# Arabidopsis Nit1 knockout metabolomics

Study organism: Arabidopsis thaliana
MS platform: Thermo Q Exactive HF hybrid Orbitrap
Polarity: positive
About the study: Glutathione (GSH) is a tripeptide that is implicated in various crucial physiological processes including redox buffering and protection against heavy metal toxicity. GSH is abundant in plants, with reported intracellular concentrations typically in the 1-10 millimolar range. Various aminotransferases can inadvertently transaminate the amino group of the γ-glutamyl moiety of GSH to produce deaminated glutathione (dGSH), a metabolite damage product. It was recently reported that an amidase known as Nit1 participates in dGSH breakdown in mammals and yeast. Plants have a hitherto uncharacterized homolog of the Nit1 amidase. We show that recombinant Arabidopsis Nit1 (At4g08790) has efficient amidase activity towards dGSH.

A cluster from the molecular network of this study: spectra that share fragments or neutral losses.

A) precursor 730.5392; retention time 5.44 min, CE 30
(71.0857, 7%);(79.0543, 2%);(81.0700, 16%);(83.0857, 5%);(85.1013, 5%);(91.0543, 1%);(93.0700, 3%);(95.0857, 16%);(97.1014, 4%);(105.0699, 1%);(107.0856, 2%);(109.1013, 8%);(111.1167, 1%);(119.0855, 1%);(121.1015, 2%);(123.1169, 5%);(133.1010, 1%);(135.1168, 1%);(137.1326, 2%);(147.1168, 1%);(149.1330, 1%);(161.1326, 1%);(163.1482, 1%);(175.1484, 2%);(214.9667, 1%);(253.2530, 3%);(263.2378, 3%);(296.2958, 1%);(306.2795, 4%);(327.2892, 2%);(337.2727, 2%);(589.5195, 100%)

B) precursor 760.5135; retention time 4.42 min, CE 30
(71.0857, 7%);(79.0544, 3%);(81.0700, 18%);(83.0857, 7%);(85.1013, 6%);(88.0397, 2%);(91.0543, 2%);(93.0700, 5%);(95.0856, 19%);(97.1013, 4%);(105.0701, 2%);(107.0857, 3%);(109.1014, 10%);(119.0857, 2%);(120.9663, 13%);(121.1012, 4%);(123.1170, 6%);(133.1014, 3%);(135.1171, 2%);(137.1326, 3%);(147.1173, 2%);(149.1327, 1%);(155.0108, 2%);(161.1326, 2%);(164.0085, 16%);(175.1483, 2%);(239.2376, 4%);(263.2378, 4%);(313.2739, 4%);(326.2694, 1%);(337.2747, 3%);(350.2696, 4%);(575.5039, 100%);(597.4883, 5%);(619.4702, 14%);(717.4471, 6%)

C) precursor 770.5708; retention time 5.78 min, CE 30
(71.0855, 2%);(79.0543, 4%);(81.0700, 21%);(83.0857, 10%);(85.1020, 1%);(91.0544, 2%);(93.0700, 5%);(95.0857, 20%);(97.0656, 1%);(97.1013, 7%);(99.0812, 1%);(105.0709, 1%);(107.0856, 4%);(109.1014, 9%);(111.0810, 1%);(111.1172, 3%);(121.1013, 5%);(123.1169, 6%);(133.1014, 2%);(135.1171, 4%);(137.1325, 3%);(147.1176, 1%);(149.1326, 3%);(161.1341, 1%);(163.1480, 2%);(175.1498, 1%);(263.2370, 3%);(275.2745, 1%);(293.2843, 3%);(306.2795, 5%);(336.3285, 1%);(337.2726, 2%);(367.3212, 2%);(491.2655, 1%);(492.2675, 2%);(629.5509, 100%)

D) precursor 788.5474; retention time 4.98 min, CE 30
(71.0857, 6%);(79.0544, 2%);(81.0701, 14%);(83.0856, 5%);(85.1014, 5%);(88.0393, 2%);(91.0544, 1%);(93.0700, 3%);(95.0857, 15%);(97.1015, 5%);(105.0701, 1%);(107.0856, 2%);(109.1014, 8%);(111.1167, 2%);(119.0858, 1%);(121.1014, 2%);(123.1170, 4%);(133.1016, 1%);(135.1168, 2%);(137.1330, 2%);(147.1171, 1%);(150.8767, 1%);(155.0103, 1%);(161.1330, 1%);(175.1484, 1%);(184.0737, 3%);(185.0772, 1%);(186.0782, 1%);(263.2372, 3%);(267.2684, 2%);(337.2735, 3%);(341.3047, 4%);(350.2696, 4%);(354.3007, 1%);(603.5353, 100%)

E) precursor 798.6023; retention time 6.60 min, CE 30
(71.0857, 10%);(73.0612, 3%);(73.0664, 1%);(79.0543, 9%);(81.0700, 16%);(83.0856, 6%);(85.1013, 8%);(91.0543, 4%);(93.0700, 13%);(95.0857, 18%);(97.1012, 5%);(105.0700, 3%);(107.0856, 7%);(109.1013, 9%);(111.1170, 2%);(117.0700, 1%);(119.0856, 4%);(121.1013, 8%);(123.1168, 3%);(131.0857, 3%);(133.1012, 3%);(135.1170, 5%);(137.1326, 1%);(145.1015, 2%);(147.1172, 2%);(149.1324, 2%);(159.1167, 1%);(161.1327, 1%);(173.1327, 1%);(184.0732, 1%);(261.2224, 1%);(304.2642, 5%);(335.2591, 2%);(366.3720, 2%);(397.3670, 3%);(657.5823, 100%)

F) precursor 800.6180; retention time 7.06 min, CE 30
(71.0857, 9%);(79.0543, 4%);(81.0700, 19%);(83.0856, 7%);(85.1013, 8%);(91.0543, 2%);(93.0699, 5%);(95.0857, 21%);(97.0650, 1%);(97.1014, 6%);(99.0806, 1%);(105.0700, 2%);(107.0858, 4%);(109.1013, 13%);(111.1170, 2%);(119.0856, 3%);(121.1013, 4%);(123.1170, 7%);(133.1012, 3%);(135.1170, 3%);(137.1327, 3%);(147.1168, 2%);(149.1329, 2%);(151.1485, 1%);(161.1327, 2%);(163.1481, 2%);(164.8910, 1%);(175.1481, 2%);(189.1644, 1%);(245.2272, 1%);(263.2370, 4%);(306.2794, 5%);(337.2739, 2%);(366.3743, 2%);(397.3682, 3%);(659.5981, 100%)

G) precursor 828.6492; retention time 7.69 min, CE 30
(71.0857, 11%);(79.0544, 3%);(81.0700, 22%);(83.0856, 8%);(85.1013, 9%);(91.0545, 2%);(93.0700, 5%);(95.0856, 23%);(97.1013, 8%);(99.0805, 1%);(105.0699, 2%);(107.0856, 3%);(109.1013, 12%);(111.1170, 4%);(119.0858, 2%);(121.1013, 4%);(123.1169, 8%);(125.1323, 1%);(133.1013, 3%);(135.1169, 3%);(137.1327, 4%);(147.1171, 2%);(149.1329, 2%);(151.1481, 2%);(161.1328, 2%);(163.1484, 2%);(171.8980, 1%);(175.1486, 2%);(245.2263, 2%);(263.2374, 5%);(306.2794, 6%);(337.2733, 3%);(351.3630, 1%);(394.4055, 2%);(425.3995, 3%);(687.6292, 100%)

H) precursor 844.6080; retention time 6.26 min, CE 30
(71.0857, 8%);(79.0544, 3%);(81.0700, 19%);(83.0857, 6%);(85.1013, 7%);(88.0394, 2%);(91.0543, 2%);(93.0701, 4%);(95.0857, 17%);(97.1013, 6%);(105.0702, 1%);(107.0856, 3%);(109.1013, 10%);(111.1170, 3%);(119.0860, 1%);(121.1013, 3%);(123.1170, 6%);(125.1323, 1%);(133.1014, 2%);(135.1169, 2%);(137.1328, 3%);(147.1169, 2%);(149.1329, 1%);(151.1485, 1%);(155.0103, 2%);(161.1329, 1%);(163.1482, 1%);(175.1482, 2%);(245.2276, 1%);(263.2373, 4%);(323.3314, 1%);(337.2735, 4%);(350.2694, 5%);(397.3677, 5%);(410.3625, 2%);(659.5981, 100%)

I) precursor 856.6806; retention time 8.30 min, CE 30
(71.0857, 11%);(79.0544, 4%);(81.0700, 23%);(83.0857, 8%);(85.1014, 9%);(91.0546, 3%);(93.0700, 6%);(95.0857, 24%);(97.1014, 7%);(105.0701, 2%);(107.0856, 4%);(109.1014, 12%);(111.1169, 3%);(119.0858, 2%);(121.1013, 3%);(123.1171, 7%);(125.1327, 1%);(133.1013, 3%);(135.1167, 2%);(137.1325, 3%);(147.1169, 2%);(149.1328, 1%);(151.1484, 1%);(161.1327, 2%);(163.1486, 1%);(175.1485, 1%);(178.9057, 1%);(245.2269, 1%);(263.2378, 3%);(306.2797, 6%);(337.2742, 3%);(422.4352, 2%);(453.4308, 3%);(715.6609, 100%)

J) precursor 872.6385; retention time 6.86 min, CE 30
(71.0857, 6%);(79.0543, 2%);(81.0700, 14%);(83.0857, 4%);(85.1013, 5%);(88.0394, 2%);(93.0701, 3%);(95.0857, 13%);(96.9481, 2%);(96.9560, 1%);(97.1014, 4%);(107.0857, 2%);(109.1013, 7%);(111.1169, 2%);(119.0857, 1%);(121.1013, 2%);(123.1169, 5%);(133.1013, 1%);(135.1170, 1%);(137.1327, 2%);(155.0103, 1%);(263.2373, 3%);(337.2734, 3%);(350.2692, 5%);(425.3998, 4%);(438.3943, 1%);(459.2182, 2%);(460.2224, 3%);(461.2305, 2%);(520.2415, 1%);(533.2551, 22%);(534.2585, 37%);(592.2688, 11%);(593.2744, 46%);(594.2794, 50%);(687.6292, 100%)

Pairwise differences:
H vs B: delta m/z 84.0945, +C6H12
H vs F: delta m/z 43.9900, +CO2
H vs D: delta m/z 56.0606, +C4H8
J vs H: delta m/z 28.0306, +C2H4
I vs F: delta m/z 56.0626, +C4H8
G vs F: delta m/z 28.0313, +C2H4
F vs A: delta m/z 70.0788, +C5H10
F vs C: delta m/z 30.0471, +C2H6
F vs E: delta m/z 2.0156, +H2

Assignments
B: [M+H]+ of PS 34:2, C40H74NO10P (rule-based lipid annotation).
H: Peaks explained: 659.5981 C43H79O4+, 109.1013 C8H13+, 95.0857 C7H11+, 85.1013 C6H13+, 81.0700 C6H9+, 71.0857 C5H11+. Lipid: PS 40:2 (C46H86NO10P, [M+H]+). Sum composition; the individual chains are not resolved.
F: Assigned ions: 659.5981 C43H79O4+, 109.1013 C8H13+, 95.0857 C7H11+, 85.1013 C6H13+, 81.0700 C6H9+, 71.0857 C5H11+. Level 3: PE 40:2 | C45H86NO8P | [M+H]+.
D: Fragments: 603.5353 C39H71O4+, 95.0857 C7H11+, 81.0701 C6H9+. Lipid: PS 36:2 (C42H78NO10P, [M+H]+).
J: [M+H]+ of PS 42:2, C48H90NO10P (rule-based lipid annotation).
I: PE 44:2, C49H94NO8P, [M+H]+; phosphatidylethanolamine by its class-specific fragments.
G: Fragments: 687.6292 C45H83O4+, 109.1013 C8H13+, 95.0856 C7H11+, 85.1013 C6H13+, 81.0700 C6H9+, 71.0857 C5H11+. Fragments are those of a phosphatidylethanolamine. Mass fits PE 42:2, C47H90NO8P, as [M+H]+.
A: Fragments are those of a phosphatidylethanolamine. Mass fits PE 35:2, C40H76NO8P, as [M+H]+.
C: Lipid: PE 38:3 (C43H80NO8P, [M+H]+).
E: Peaks explained: 657.5823 C43H77O4+, 109.1013 C8H13+, 95.0857 C7H11+, 93.0700 C7H9+, 81.0700 C6H9+, 71.0857 C5H11+. Fragments are those of a phosphatidylethanolamine. Mass fits PE 40:3, C45H84NO8P, as [M+H]+.
